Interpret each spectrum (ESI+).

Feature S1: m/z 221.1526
TOP [> 50 %]: 221.1530 [precursor] | HIGH [15–50 %]: 111.0802 [C7H11O+] 119.0854 [C9H11+] 161.1321 [C12H17+ (loss of C2H4O2)] 175.1479 [C13H19+ (loss of CH2O2)] 191.1426 [C13H19O+ (loss of CH2O)] 203.1425 [C14H19O+ (loss of H2O)] | MID [4–15 %]: 90.9764 147.1165 [C11H15+ (loss of C3H6O2)] 185.1321 [C14H17+ (loss of 2 H2O)]
Best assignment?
Ion formula C14H21O2+; adduct and structure open. Eluted at 17.5 min.

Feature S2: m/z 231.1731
TOP [> 50 %]: 231.1735 [precursor] | HIGH [15–50 %]: 161.0956 [C11H13O+ (loss of C5H10)] | MID [4–15 %]: 133.1008 [C10H13+ (loss of C6H10O)] 175.1111 [C12H15O+ (loss of C4H8)] 213.1630 [C16H21+ (loss of H2O)] | LOW [≤ 4 %]: 69.0697 [C5H9+] 147.1164 [C11H15+ (loss of C5H8O)] 171.1163 [C13H15+ (loss of C3H8O)] 185.1317 [C14H17+ (loss of C2H6O)] 189.1270 [C13H17O+ (loss of C3H6)]
Best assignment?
Ion formula C16H23O+; adduct and structure open. Eluted at 17.1 min.

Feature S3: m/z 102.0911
TOP [> 50 %]: 102.0912 [precursor] | HIGH [15–50 %]: 58.0651 [C3H8N+ (loss of C2H4O)] 74.0599 [C3H8NO+ (loss of C2H4)] 74.0962 [C4H12N+ (loss of CO)] | MID [4–15 %]: 72.0806 [C4H10N+ (loss of CH2O)] | LOW [≤ 4 %]: 56.0495 [C3H6N+ (loss of C2H6O)] 85.0283
What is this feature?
Ion formula C5H12NO+; adduct and structure open. Eluted at 17.0 min.

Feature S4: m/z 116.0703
TOP [> 50 %]: 56.0495 [C3H6N+ (loss of C2H4O2)] 84.0442 [C4H6NO+ (loss of CH4O)] 88.0755 [C4H10NO+ (loss of CO)] 116.0703 [precursor] | HIGH [15–50 %]: 60.0444 [C2H6NO+ (loss of C3H4O)] 70.0650 [C4H8N+ (loss of CH2O2)] 71.0490 [C4H7O+ (loss of CH3NO)] 74.0962 | MID [4–15 %]: 98.0597 [C5H8NO+ (loss of H2O)] 99.0438 [C5H7O2+ (loss of NH3)]
Identity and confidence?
Ion formula C5H10NO2+; adduct and structure open. Eluted at 17.0 min.

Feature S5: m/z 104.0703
TOP [> 50 %]: 56.0495 [C3H6N+ (loss of CH4O2)] | HIGH [15–50 %]: 58.0652 [C3H8N+ (loss of CH2O2)] 104.0703 [precursor] | MID [4–15 %]: 57.0335 [C3H5O+ (loss of CH5NO)] 60.0808 [C3H10N+ (loss of CO2)] 72.0443 [C3H6NO+ (loss of CH4O)] 74.0598 [C3H8NO+ (loss of CH2O)] 76.0755 [C3H10NO+ (loss of CO)] 86.0598 [C4H8NO+ (loss of H2O)] 90.0595
What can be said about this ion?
Ion formula C4H10NO2+; adduct and structure open. Eluted at 17.0 min.

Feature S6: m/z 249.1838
TOP [> 50 %]: 231.1736 [C16H23O+ (loss of H2O)] 249.1839 [precursor] | HIGH [15–50 %]: 59.0492 [C3H7O+] 156.0804 157.0838 161.0957 [C11H13O+ (loss of C5H12O)] | MID [4–15 %]: 133.1008 [C10H13+] 167.1060 [C10H15O2+ (loss of C6H10)] 189.1632 [C14H21+ (loss of C2H4O2)] 231.1375
Annotation?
Ion C16H25O2+, likely [M+H]+ of C16H24O2; structure open. Eluted at 17.5 min.

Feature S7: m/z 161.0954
TOP [> 50 %]: 161.0957 [precursor] | MID [4–15 %]: 105.0696 [C8H9+ (loss of C3H4O)] 119.0853 [C9H11+ (loss of C2H2O)] 133.0645 [C9H9O+ (loss of C2H4)] 133.1008 [C10H13+ (loss of CO)] | LOW [≤ 4 %]: 101.0594 129.0545 132.9585 143.0853 [C11H11+ (loss of H2O)] 146.9743
Identity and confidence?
Ion formula C11H13O+; adduct and structure open. Possibly formed in the source. Eluted at 17.3 min.

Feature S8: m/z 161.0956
TOP [> 50 %]: 161.0957 [precursor] | HIGH [15–50 %]: 133.0645 [C9H9O+ (loss of C2H4)] | MID [4–15 %]: 105.0697 [C8H9+ (loss of C3H4O)] 119.0852 [C9H11+ (loss of C2H2O)] 133.1009 [C10H13+ (loss of CO)] | LOW [≤ 4 %]: 81.0696 [C6H9+ (loss of C5H4O)] 101.0595 129.0542 132.9585 146.9741
Annotation?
Ion formula C11H13O+; adduct and structure open. Eluted at 17.1 min.

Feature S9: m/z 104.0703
TOP [> 50 %]: 56.0495 [C3H6N+ (loss of CH4O2)] | HIGH [15–50 %]: 58.0651 [C3H8N+ (loss of CH2O2)] 86.0598 [C4H8NO+ (loss of H2O)] 104.0703 [precursor] | MID [4–15 %]: 57.0336 [C3H5O+ (loss of CH5NO)] 60.0808 [C3H10N+ (loss of CO2)] 72.0442 [C3H6NO+ (loss of CH4O)] 74.0599 [C3H8NO+ (loss of CH2O)] 76.0755 [C3H10NO+ (loss of CO)] 90.0595
Which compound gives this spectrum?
Ion formula C4H10NO2+; adduct and structure open. Eluted at 17.2 min.

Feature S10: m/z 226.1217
TOP [> 50 %]: 91.0540 [C7H7+] | HIGH [15–50 %]: 226.1217 [precursor] | MID [4–15 %]: 100.1119 148.0752 [C9H10NO+ (loss of C6H6)] 181.1008 [C14H13+ (loss of CH3NO)] | LOW [≤ 4 %]: 101.1153 198.0068
Identity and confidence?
Ion formula C15H16NO+; adduct and structure open. Eluted at 17.5 min.

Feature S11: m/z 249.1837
TOP [> 50 %]: 167.1062 [C10H15O2+ (loss of C6H10)] 189.1633 [C14H21+ (loss of C2H4O2)] 231.1736 [C16H23O+ (loss of H2O)] 249.1839 [precursor] | HIGH [15–50 %]: 133.1009 [C10H13+] 156.0804 157.0837 161.0957 [C11H13O+ (loss of C5H12O)] 193.1219 [C12H17O2+ (loss of C4H8)] | MID [4–15 %]: 69.0698 [C5H9+]
Identity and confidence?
Ion C16H25O2+, likely [M+H]+ of C16H24O2; structure open. Eluted at 17.3 min.

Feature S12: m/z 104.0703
TOP [> 50 %]: 56.0496 [C3H6N+ (loss of CH4O2)] | HIGH [15–50 %]: 58.0652 [C3H8N+ (loss of CH2O2)] 72.0442 [C3H6NO+ (loss of CH4O)] 104.0704 [precursor] | MID [4–15 %]: 57.0336 [C3H5O+ (loss of CH5NO)] 74.0599 [C3H8NO+ (loss of CH2O)] 76.0754 [C3H10NO+ (loss of CO)] 86.0599 [C4H8NO+ (loss of H2O)] 90.0596 | LOW [≤ 4 %]: 62.0600
Best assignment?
Ion formula C4H10NO2+; adduct and structure open. Eluted at 17.4 min.

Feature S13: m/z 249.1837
TOP [> 50 %]: 249.1839 [precursor] | HIGH [15–50 %]: 99.0802 [C6H11O+] 151.1113 [C10H15O+ (loss of C6H10O)] 161.0956 [C11H13O+ (loss of C5H12O)] 165.1269 [C11H17O+ (loss of C5H8O)] 205.1580 [C14H21O+ (loss of C2H4O)] 231.1372 231.1736 [C16H23O+ (loss of H2O)] | MID [4–15 %]: 85.0646 [C5H9O+] 189.1633 [C14H21+ (loss of C2H4O2)]
Identity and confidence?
Ion formula C16H25O2+; adduct and structure open. Eluted at 17.0 min.

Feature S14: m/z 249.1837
TOP [> 50 %]: 249.1839 [precursor] | HIGH [15–50 %]: 85.0646 [C5H9O+] 99.0802 [C6H11O+] 151.1114 [C10H15O+ (loss of C6H10O)] 161.0957 [C11H13O+ (loss of C5H12O)] 165.1270 [C11H17O+ (loss of C5H8O)] 205.1582 [C14H21O+ (loss of C2H4O)] 231.1736 [C16H23O+ (loss of H2O)] | MID [4–15 %]: 121.1009 [C9H13+] 191.1426 [C13H19O+ (loss of C3H6O)]
What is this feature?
Ion formula C16H25O2+; adduct and structure open. Eluted at 16.8 min.

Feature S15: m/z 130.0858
TOP [> 50 %]: 130.0860 [precursor] | HIGH [15–50 %]: 74.0962 [C4H12N+ (loss of C2O2)] 98.0597 [C5H8NO+ (loss of CH4O)] | MID [4–15 %]: 57.0699 [C4H9+ (loss of C2H3NO2)] 70.0649 [C4H8N+ (loss of C2H4O2)] 71.0490 [C4H7O+ (loss of C2H5NO)] 88.0755 [C4H10NO+ (loss of C2H2O)] 102.0912 [C5H12NO+ (loss of CO)] 116.9717 117.9793
Which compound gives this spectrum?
Ion formula C6H12NO2+; adduct and structure open. Eluted at 16.7 min.

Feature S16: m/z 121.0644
TOP [> 50 %]: 121.0645 [precursor] | HIGH [15–50 %]: 91.0540 [C7H7+ (loss of CH2O)] 93.0697 [C7H9+ (loss of CO)] 95.0489 [C6H7O+ (loss of C2H2)] 104.9479 106.9635 | MID [4–15 %]: 79.0540 [C6H7+ (loss of C2H2O)] 103.0540 [C8H7+ (loss of H2O)] 105.0696 118.9635
What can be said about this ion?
Ion formula C8H9O+; adduct and structure open. Eluted at 16.6 min.

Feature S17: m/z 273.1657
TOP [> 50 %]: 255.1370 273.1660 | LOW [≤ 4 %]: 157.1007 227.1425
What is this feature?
Unassigned. Eluted at 16.9 min.

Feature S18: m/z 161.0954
TOP [> 50 %]: 161.0957 [precursor] | HIGH [15–50 %]: 133.0645 [C9H9O+ (loss of C2H4)] | MID [4–15 %]: 101.0595 105.0697 [C8H9+ (loss of C3H4O)] 119.0853 [C9H11+ (loss of C2H2O)] 129.0544 133.1008 [C10H13+ (loss of CO)] | LOW [≤ 4 %]: 132.9587 143.0852 [C11H11+ (loss of H2O)] 146.9740
Best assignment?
Ion formula C11H13O+; adduct and structure open. Eluted at 16.7 min.

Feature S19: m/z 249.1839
TOP [> 50 %]: 231.1735 [C16H23O+ (loss of H2O)] 249.1839 [precursor] | HIGH [15–50 %]: 161.0956 [C11H13O+ (loss of C5H12O)] | MID [4–15 %]: 59.0491 [C3H7O+] 189.1268 [C13H17O+ (loss of C3H8O)] 189.1632 [C14H21+ (loss of C2H4O2)] 191.1424 [C13H19O+ (loss of C3H6O)] 213.1630 [C16H21+ (loss of 2 H2O)] | LOW [≤ 4 %]: 147.1163 175.1112
What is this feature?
Ion C16H25O2+, likely [M+H]+ of C16H24O2; structure open. Eluted at 17.2 min.
Ranked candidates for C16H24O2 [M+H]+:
- CC1=C2CC3CC(CO)C(C)C2(CC1=O)C3(C)C (0.13)
- CCCC1CCC2=C(CCC3(C)C2=CCC3O)O1 (0.08)
- CC1(C)CCCC2(C)C1=CC(=O)C1(C)OCCC21 (0.04)
- not listed (0.75)

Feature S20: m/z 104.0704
TOP [> 50 %]: 56.0496 [C3H6N+ (loss of CH4O2)] | HIGH [15–50 %]: 58.0652 [C3H8N+ (loss of CH2O2)] 72.0443 [C3H6NO+ (loss of CH4O)] 86.0598 [C4H8NO+ (loss of H2O)] 104.0704 [precursor] | MID [4–15 %]: 57.0336 [C3H5O+ (loss of CH5NO)] 60.0809 [C3H10N+ (loss of CO2)] 62.0601 [C2H8NO+ (loss of C2H2O)] 74.0599 [C3H8NO+ (loss of CH2O)] 76.0755 [C3H10NO+ (loss of CO)]
What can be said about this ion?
Ion formula C4H10NO2+; adduct and structure open. Eluted at 16.7 min.

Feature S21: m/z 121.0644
TOP [> 50 %]: 121.0645 [precursor] | HIGH [15–50 %]: 91.0540 [C7H7+ (loss of CH2O)] 93.0697 [C7H9+ (loss of CO)] 95.0489 [C6H7O+ (loss of C2H2)] 104.9479 106.9635 | MID [4–15 %]: 53.0387 [C4H5+ (loss of C4H4O)] 103.0540 [C8H7+ (loss of H2O)] 105.0696 118.9635
Annotation?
Ion formula C8H9O+; adduct and structure open. Eluted at 16.8 min.

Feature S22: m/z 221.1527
TOP [> 50 %]: 191.1426 [C13H19O+ (loss of CH2O)] 221.1531 [precursor] | HIGH [15–50 %]: 91.0541 [C7H7+] 92.0574 111.0802 [C7H11O+] 119.0853 [C9H11+] 161.1321 [C12H17+ (loss of C2H4O2)] 175.1477 [C13H19+ (loss of CH2O2)] 203.1425 [C14H19O+ (loss of H2O)] | MID [4–15 %]: 185.1319 [C14H17+ (loss of 2 H2O)]
Best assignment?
Ion formula C14H21O2+; adduct and structure open. Eluted at 17.2 min.

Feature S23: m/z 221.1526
TOP [> 50 %]: 221.1530 [precursor] | HIGH [15–50 %]: 111.0802 [C7H11O+] 119.0852 [C9H11+] 147.1166 [C11H15+ (loss of C3H6O2)] 161.1319 [C12H17+ (loss of C2H4O2)] 175.1477 [C13H19+ (loss of CH2O2)] 191.1425 [C13H19O+ (loss of CH2O)] 203.1424 [C14H19O+ (loss of H2O)] | MID [4–15 %]: 90.9765 189.0906
Best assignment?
Ion formula C14H21O2+; adduct and structure open. Eluted at 16.6 min.

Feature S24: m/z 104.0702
TOP [> 50 %]: 56.0496 [C3H6N+ (loss of CH4O2)] | HIGH [15–50 %]: 58.0652 [C3H8N+ (loss of CH2O2)] 72.0442 [C3H6NO+ (loss of CH4O)] 86.0599 [C4H8NO+ (loss of H2O)] 104.0704 [precursor] | MID [4–15 %]: 60.0808 [C3H10N+ (loss of CO2)] 62.0601 [C2H8NO+ (loss of C2H2O)] 74.0599 [C3H8NO+ (loss of CH2O)] 76.0754 [C3H10NO+ (loss of CO)] 90.0596
What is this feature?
Ion formula C4H10NO2+; adduct and structure open. Eluted at 16.5 min.

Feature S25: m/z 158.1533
TOP [> 50 %]: 158.1536 [precursor] | HIGH [15–50 %]: 102.0911 [C5H12NO+ (loss of C4H8)] | MID [4–15 %]: 84.9595 | LOW [≤ 4 %]: 57.0699 [C4H9+] 95.0489 102.9698 116.1068 [C6H14NO+ (loss of C3H6)] 120.9804 128.0704 141.0003
Annotation?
Ion C9H20NO+, likely [M+H]+ of C9H19NO; structure open. Eluted at 16.8 min.

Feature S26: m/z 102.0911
TOP [> 50 %]: 102.0912 [precursor] | HIGH [15–50 %]: 58.0651 [C3H8N+ (loss of C2H4O)] 74.0962 [C4H12N+ (loss of CO)] | MID [4–15 %]: 72.0806 [C4H10N+ (loss of CH2O)] 74.0599 [C3H8NO+ (loss of C2H4)] | LOW [≤ 4 %]: 56.0495 [C3H6N+ (loss of C2H6O)] 85.0282
What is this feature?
Ion formula C5H12NO+; adduct and structure open. Eluted at 17.2 min.

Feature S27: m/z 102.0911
TOP [> 50 %]: 102.0912 [precursor] | HIGH [15–50 %]: 58.0651 [C3H8N+ (loss of C2H4O)] 74.0962 [C4H12N+ (loss of CO)] | MID [4–15 %]: 72.0807 [C4H10N+ (loss of CH2O)] 74.0599 [C3H8NO+ (loss of C2H4)] | LOW [≤ 4 %]: 56.0494 [C3H6N+ (loss of C2H6O)]
What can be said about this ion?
Ion formula C5H12NO+; adduct and structure open. Eluted at 16.8 min.

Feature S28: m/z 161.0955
TOP [> 50 %]: 161.0957 [precursor] | HIGH [15–50 %]: 133.0645 [C9H9O+ (loss of C2H4)] | MID [4–15 %]: 101.0595 105.0698 [C8H9+ (loss of C3H4O)] 119.0853 [C9H11+ (loss of C2H2O)] 129.0543 133.1008 [C10H13+ (loss of CO)] 146.9740 | LOW [≤ 4 %]: 132.9584 143.0853 [C11H11+ (loss of H2O)]
Annotation?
Ion formula C11H13O+; adduct and structure open. Eluted at 16.9 min.

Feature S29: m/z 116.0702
TOP [> 50 %]: 56.0495 [C3H6N+ (loss of C2H4O2)] 84.0442 [C4H6NO+ (loss of CH4O)] 88.0755 [C4H10NO+ (loss of CO)] 116.0703 [precursor] | HIGH [15–50 %]: 60.0444 [C2H6NO+ (loss of C3H4O)] 70.0649 [C4H8N+ (loss of CH2O2)] 71.0489 [C4H7O+ (loss of CH3NO)] 74.0962 | MID [4–15 %]: 74.0599 [C3H8NO+ (loss of C2H2O)] 99.0439 [C5H7O2+ (loss of NH3)]
What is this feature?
Ion C5H10NO2+, likely [M+H]+ of C5H9NO2; structure open. Eluted at 17.2 min.

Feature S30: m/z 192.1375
TOP [> 50 %]: 192.1377 [precursor] | HIGH [15–50 %]: 119.0489 [C8H7O+ (loss of C4H11N)] | LOW [≤ 4 %]: 100.0755 [C5H10NO+ (loss of C7H8)] 163.9767
Annotation?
Ion formula C12H18NO+; adduct and structure open. Likely class: Benzene and substituted derivatives. Eluted at 16.7 min.

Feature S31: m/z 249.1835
TOP [> 50 %]: 161.0957 [C11H13O+ (loss of C5H12O)] 249.1841 [precursor] | HIGH [15–50 %]: 85.0645 [C5H9O+] 99.0803 [C6H11O+] 151.1113 [C10H15O+ (loss of C6H10O)] 165.1269 [C11H17O+ (loss of C5H8O)] 231.1373 231.1736 [C16H23O+ (loss of H2O)] | MID [4–15 %]: 121.1010 [C9H13+] 203.1423 [C14H19O+ (loss of C2H6O)]
Annotation?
Ion formula C16H25O2+; adduct and structure open. Eluted at 16.6 min.

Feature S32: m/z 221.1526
TOP [> 50 %]: 221.1530 [precursor] | HIGH [15–50 %]: 111.0802 [C7H11O+] 119.0852 [C9H11+] 161.1321 [C12H17+ (loss of C2H4O2)] 175.1475 [C13H19+ (loss of CH2O2)] 191.1424 [C13H19O+ (loss of CH2O)] 203.1061 203.1425 [C14H19O+ (loss of H2O)] | MID [4–15 %]: 175.1111 [C12H15O+ (loss of C2H6O)] 185.1321 [C14H17+ (loss of 2 H2O)]
Identity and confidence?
Ion formula C14H21O2+; adduct and structure open. Eluted at 16.8 min.

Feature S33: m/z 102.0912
TOP [> 50 %]: 102.0912 [precursor] | HIGH [15–50 %]: 58.0651 [C3H8N+ (loss of C2H4O)] 74.0599 [C3H8NO+ (loss of C2H4)] 74.0962 [C4H12N+ (loss of CO)] | MID [4–15 %]: 72.0806 [C4H10N+ (loss of CH2O)] | LOW [≤ 4 %]: 56.0495 [C3H6N+ (loss of C2H6O)] 85.0282
What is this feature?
Ion formula C5H12NO+; adduct and structure open. Eluted at 17.4 min.

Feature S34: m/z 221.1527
TOP [> 50 %]: 221.1530 [precursor] | HIGH [15–50 %]: 111.0802 [C7H11O+] 119.0853 [C9H11+] 161.1322 [C12H17+ (loss of C2H4O2)] 175.1477 [C13H19+ (loss of CH2O2)] 191.1426 [C13H19O+ (loss of CH2O)] 203.1425 [C14H19O+ (loss of H2O)] | MID [4–15 %]: 123.0801 [C8H11O+ (loss of C6H10O)] 161.0956 [C11H13O+ (loss of C3H8O)] 185.1319 [C14H17+ (loss of 2 H2O)]
Identity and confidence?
Ion formula C14H21O2+; adduct and structure open. Eluted at 17.0 min.

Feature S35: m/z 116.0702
TOP [> 50 %]: 84.0442 [C4H6NO+ (loss of CH4O)] 88.0755 [C4H10NO+ (loss of CO)] 116.0703 [precursor] | HIGH [15–50 %]: 56.0495 [C3H6N+ (loss of C2H4O2)] 60.0444 [C2H6NO+ (loss of C3H4O)] 70.0650 [C4H8N+ (loss of CH2O2)] 71.0490 [C4H7O+ (loss of CH3NO)] 74.0962 | MID [4–15 %]: 74.0599 [C3H8NO+ (loss of C2H2O)] 99.0438 [C5H7O2+ (loss of NH3)]
What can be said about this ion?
Ion formula C5H10NO2+; adduct and structure open. Eluted at 16.5 min.

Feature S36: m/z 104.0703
TOP [> 50 %]: 56.0495 [C3H6N+ (loss of CH4O2)] | HIGH [15–50 %]: 58.0651 [C3H8N+ (loss of CH2O2)] 72.0442 [C3H6NO+ (loss of CH4O)] 86.0598 [C4H8NO+ (loss of H2O)] 104.0703 [precursor] | MID [4–15 %]: 57.0336 [C3H5O+ (loss of CH5NO)] 60.0808 [C3H10N+ (loss of CO2)] 74.0600 [C3H8NO+ (loss of CH2O)] 76.0756 [C3H10NO+ (loss of CO)] 90.0597
Identity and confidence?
Ion formula C4H10NO2+; adduct and structure open. Eluted at 16.8 min.

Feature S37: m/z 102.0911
TOP [> 50 %]: 102.0912 [precursor] | HIGH [15–50 %]: 58.0652 [C3H8N+ (loss of C2H4O)] 74.0599 [C3H8NO+ (loss of C2H4)] 74.0962 [C4H12N+ (loss of CO)] | MID [4–15 %]: 72.0806 [C4H10N+ (loss of CH2O)] | LOW [≤ 4 %]: 56.0495 [C3H6N+ (loss of C2H6O)] 85.0281
Best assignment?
Ion formula C5H12NO+; adduct and structure open. Eluted at 16.6 min.

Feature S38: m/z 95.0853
TOP [> 50 %]: 67.0541 [C5H7+ (loss of C2H4)] 95.0853 [precursor] | MID [4–15 %]: 55.0543 [C4H7+ (loss of C3H4)] 65.0385 [C5H5+ (loss of C2H6)] 93.0697 | LOW [≤ 4 %]: 77.0106 79.9460 81.9759 87.8672 93.1059
What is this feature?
Ion formula C7H11+; adduct and structure open. Eluted at 16.9 min.

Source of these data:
Mass spectrometer: Q Exactive HF
Method: LC-HRMS Q Exactive HF, positive mode
Extract: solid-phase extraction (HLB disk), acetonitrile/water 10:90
Setting: river, Luxembourg monitoring
Material: river surface water
Data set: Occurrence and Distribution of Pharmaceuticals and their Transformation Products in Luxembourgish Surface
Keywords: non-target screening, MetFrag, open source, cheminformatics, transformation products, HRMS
